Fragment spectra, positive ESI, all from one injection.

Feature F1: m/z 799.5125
371.259 6
372.262 5
389.267 4 C24H37O4+
406.294 6
407.296 4
411.251 100
412.253 26
413.263 13
799.511 6 C48H72NaO8+ precursor
Annotation: Ion formula C48H72NaO8+; adduct and structure open. Class: Steroids and steroid derivatives. Estimated probability 1.00. tR 307 s.

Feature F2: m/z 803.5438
391.285 7
392.287 11
411.250 14 C24H36NaO4+
413.266 100
414.271 28
415.274 4
803.544 11 C48H76NaO8+ precursor
Annotation: Ion formula C48H76NaO8+; adduct and structure open. Class: Steroids and steroid derivatives. Estimated probability 1.00. tR 305 s.

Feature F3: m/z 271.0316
92.049 12 C6H6N+ (*c1ccc(N)cc1)
108.044 13 C6H6NO+
116.028 7 C3H6N3S+
156.011 100 C6H6NO2S+ (*S(=O)(=O)c1ccc(N)cc1)
157.015 8
271.031 61 C9H11N4O2S2+ precursor
Annotation: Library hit: sulfamethizole; C9H10N4O2S2; [M+H]+; Cc1nnc(NS(=O)(=O)c2ccc(N)cc2)s1. (Benzenoids > Benzene and substituted derivatives). tR 150 s.

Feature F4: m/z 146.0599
117.058 11 C8H7N+•
118.065 97 C8H8N+
146.060 100 C9H8NO+ precursor
Annotation: Ion formula C9H8NO+; adduct and structure open. Estimated probability 0.97. tR 176 s.

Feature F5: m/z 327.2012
89.060 95 C4H9O2+
133.085 91
134.089 6
177.112 38 C8H17O4+
178.116 4
221.138 9 C10H21O5+
239.149 8 C10H23O6+
283.174 7 C12H27O7+
327.201 100 C14H31O8+ precursor
Annotation: Ion formula C14H31O8+; adduct and structure open. Class: Organooxygen compounds. Estimated probability 1.00. tR 140 s.

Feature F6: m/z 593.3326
109.066 4
132.091 5
161.131 4
162.998 4 C3H3N2O6+
164.073 6
180.102 100 C10H14NO2+
181.098 5
200.151 5
215.152 6
242.065 6 C10H12NO6+
246.117 4
251.141 6
284.840 5
293.069 5
303.172 63 C20H21N3+•
304.174 21
305.184 5 C17H25N2O3+
343.164 13 C19H23N2O4+
363.107 5 C19H15N4O4+
387.749 5
411.153 6 C22H23N2O6+
468.245 11
498.972 4
563.228 4
590.343 9
591.316 5
591.373 10
593.333 22 C33H45N4O6+ precursor
Annotation: C33H45N4O6+; most likely C33H44N4O6 as [M+H]+. No structure assigned. Estimated probability 1.00. tR 283 s.
Ranked candidates for C33H44N4O6 [M+H]+: Urobilinogen, CCC1=C(C)C(Cc2[nH]c(Cc3[nH]c(CC4NC(=O)C(C)=C4CC)c(C)c3CCC(=O)O)c(CCC(=O)O)c2C)NC1=O, p=0.50; CCC1=C(C)C(Cc2[nH]c(Cc3[nH]c(CC4NC(=O)C(CC)=C4C)c(C)c3CCC(=O)O)c(CCC(=O)O)c2C)NC1=O, p=0.06; not listed, p=0.44

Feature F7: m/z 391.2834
91.054 9 C7H7+
123.076 8
131.082 6
133.100 8
145.105 12
148.125 7
151.109 10
159.116 18 C12H15+
161.129 15
163.144 8
173.131 8 C13H17+
175.150 11
193.114 8
197.132 10 C15H17+
199.152 13
211.134 7
213.159 20
215.140 11
215.180 23 C16H23+
232.102 8
233.193 7
241.163 6
245.837 7
246.177 8
261.184 7 C17H25O2+
309.259 9
327.269 55 C23H35O+
337.256 10
345.347 7
355.266 33
356.263 13
371.260 14
373.274 100 C24H37O3+
374.271 7
389.262 10
391.285 18 C24H39O4+ precursor
Annotation: Ion formula C24H39O4+; adduct and structure open. Class: Steroids and steroid derivatives. Estimated probability 0.98. tR 286 s.
Ranked candidates for C24H38O4 [M+H]+: 12-Ketolithocholic acid, CC(CCC(=O)O)C1CCC2C3CCC4CC(O)CCC4(C)C3CC(=O)C12C, p=0.07; CC(CCC(=O)O)C1CCC2C3CCC4CCCCC4(C)C3C(=O)C(O)C12C, p=0.04; 7alpha-hydroxy-3-oxo-5beta-cholan-24-oate, CC(CCC(=O)O)C1CCC2C3C(O)CC4CC(=O)CCC4(C)C3CCC12C, p=0.03; 3a,7k-chenodeoxy-cholic-acid, CC(CCC(=O)O)C1CCC2C3C(=O)CC4CC(O)CCC4(C)C3CCC12C, p=0.03; not listed, p=0.83

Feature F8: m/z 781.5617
145.102 5
171.137 34 C10H19O2+
172.141 4
309.257 40 C23H33+
310.261 9
337.252 11 C24H33O+
355.264 47 C24H35O2+
356.268 11
373.274 51 C24H37O3+
374.278 15
391.285 100 C24H39O4+
392.288 30
778.518 21
779.521 10
Annotation: Ion formula C48H77O8+; adduct and structure open. Class: Steroids and steroid derivatives. Estimated probability 1.00. tR 303 s.

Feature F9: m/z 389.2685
145.101 6 C11H13+
147.117 12 C11H15+
213.163 5 C16H21+
307.242 5 C23H31+
325.253 40 C23H33O+
326.256 8
335.236 6 C24H31O+
353.247 16 C24H33O2+
371.258 100 C24H35O3+
372.261 23
389.269 8 C24H37O4+ precursor
Annotation: Ion formula C24H37O4+; adduct and structure open. Class: Steroids and steroid derivatives. Estimated probability 1.00. tR 308 s.

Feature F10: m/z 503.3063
87.044 5 C4H7O2+
89.059 69 C4H9O2+ (*CCOCCO)
131.070 5 C6H11O3+
133.086 95
134.089 7
175.097 4 C8H15O4+
177.112 60 C8H17O4+ (*CCOCCOCCOCCO)
178.115 6
221.138 21 C10H21O5+ (*CCOCCOCCOCCOCCO)
265.165 10
309.191 6
353.218 4
415.253 6
459.280 7
503.307 100 C22H47O12+ precursor
Annotation: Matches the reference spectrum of undecaethylene glycol. Formula C22H46O12, ion [M+H]+, structure OCCOCCOCCOCCOCCOCCOCCOCCOCCOCCOCCO. (Organic oxygen compounds > Organooxygen compounds). tR 169 s.

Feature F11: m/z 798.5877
309.258 33 C23H33+
310.261 7
337.253 9 C24H33O+
355.263 39 C24H35O2+
356.267 9
373.274 50 C24H37O3+
374.277 12
391.284 100 C24H39O4+
392.286 30
393.291 4
408.310 45 C24H42NO4+
409.315 13
413.266 91
414.271 9
Annotation: Ion formula C48H80NO8+; adduct and structure open. Another ion of the same compound would help confirm this. Estimated probability 0.93. tR 303 s.

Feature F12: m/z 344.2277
89.060 38 C4H9O2+ (*CCOCCO)
133.086 40
177.113 15 C8H17O4+ (*CCOCCOCCOCCO)
221.138 4
327.201 100 C14H31O8+
328.204 14
344.227 7 C14H34NO8+ precursor
Annotation: [M+NH4]+ of C14H30O8: heptaethylene glycol, OCCOCCOCCOCCOCCOCCOCCO. Class: Organooxygen compounds. Estimated probability 0.97. tR 139 s.
Ranked candidates for C14H30O8 [M+NH4]+: heptaethylene glycol, OCCOCCOCCOCCOCCOCCOCCO, p=0.97; not listed, p=0.03

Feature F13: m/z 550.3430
87.042 17
89.059 100 C4H9O2+
103.040 14 C4H7O3+
131.071 16 C6H11O3+
133.085 92
134.086 6
163.095 9 C7H15O4+
165.054 6 C9H9O3+
175.097 12 C8H15O4+
177.111 59 C8H17O4+
219.126 11
221.139 11
225.154 5
250.108 10
265.166 17 C15H23NO3+•
266.173 9
268.143 5
269.150 5
283.180 6
327.194 5
353.206 5
371.226 8 C16H35O9+
383.232 6
415.255 11 C21H37NO7+•
442.266 5
459.281 16 C20H43O11+
495.244 16
503.319 9
504.308 5
531.258 5
547.172 5
547.331 46
548.152 5
548.292 31
548.360 53
550.346 39 C23H52NO13+ precursor
Annotation: C23H52NO13+; most likely C23H48O13 as [M+NH4]+. No structure assigned. Estimated probability 0.94. tR 171 s.

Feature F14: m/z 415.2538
87.044 5 C4H7O2+
89.059 85 C4H9O2+ (*CCOCCO)
133.086 100
134.089 7
177.112 53 C8H17O4+ (*CCOCCOCCOCCO)
178.115 4
221.138 16 C10H21O5+ (*CCOCCOCCOCCOCCO)
265.164 6 C12H25O6+ (*CCOCCOCCOCCOCCOCCO)
327.200 6 C14H31O8+ (*OCCOCCOCCOCCOCCOCCOCCO)
371.228 8 C16H35O9+
415.254 98 C18H39O10+ precursor
Annotation: [M+H]+ of Nonaethylene glycol (C18H38O10); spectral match. OCCOCCOCCOCCOCCOCCOCCOCCOCCO. Compound class: Organooxygen compounds. tR 156 s.

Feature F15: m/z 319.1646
120.079 4
132.080 6 C9H10N+
134.060 11 C8H8NO+
134.096 4 C9H12N+
148.076 74 C9H10NO+
149.081 13
166.050 4 C8H8NO3+
166.087 90 C9H12NO2+
167.090 13
176.071 13 C10H10NO2+
194.081 100 C10H12NO3+
195.084 8
229.132 4 C14H17N2O+
230.115 7
257.129 4
258.112 8 C15H16NO3+
259.145 5
273.157 22
274.160 5
291.169 7 C16H23N2O3+
292.168 6
301.154 39 C17H21N2O3+
302.109 4
302.157 22
304.123 10
319.164 38 C17H23N2O4+ precursor
Annotation: C17H23N2O4+; most likely C17H22N2O4 as [M+H]+. No structure assigned. Estimated probability 0.94. tR 201 s.

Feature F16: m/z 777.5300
147.117 9 C11H15+
307.242 6 C23H31+
325.253 41 C23H33O+
326.256 9
335.235 4 C24H31O+
353.247 17 C24H33O2+
371.258 100 C24H35O3+
372.262 27
373.266 4
389.268 78 C24H37O4+
390.271 21
Annotation: Ion formula C48H73O8+; adduct and structure open. Class: Steroids and steroid derivatives. Estimated probability 1.00. tR 309 s.

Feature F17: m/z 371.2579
107.085 4 C8H11+
119.084 5
121.100 4
133.100 7
135.115 4
145.101 31 C11H13+
147.117 34 C11H15+
148.119 4
149.134 5
157.101 5 C12H13+
159.117 9 C12H15+
161.133 14 C12H17+
165.129 9
171.117 8 C13H15+
173.133 8 C13H17+
183.117 5 C14H15+
185.134 7
197.134 10
199.149 9
211.149 9
213.162 12
215.178 6
243.142 5
255.173 4
307.244 21
308.241 5
309.257 18 C23H33+
325.251 94 C23H33O+
326.252 15
335.240 11
336.243 5
337.249 6
353.248 28 C24H33O2+
354.248 8
355.262 19
371.257 100 C24H35O3+ precursor
Annotation: Ion formula C24H35O3+; adduct and structure open. Class: Steroids and steroid derivatives. Possibly formed in the source. Estimated probability 1.00. tR 306 s.

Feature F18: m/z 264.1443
86.095 5
128.107 7 C7H14NO+
131.056 12
132.104 5
182.116 13
200.127 51 C10H18NO3+
201.132 9
218.138 30 C10H20NO4+
228.121 25
246.134 100 C11H20NO5+
247.136 18
264.144 29 C11H22NO6+ precursor
Annotation: C11H22NO6+; most likely C11H21NO6 as [M+H]+. No structure assigned. Class: Carboxylic acids and derivatives. Estimated probability 0.98. tR 31 s.
Ranked candidates for C11H21NO6 [M+H]+: CC(C)CC(NCC(=O)C(O)C(O)CO)C(=O)O, p=0.19; CC(C)CC(NCC1(O)OCC(O)C1O)C(=O)O (in silico), p=0.11; CCC(C)C(NCC(=O)C(O)C(O)CO)C(=O)O, p=0.04; not listed, p=0.66

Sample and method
Sample origin: Homo sapiens
Acquired on: maXis impact HD
Extract: 90% ethanol-water
Material: stool (fecal swab)
Method: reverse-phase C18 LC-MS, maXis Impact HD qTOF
Study: American Gut Phase 1 - Metabolomics
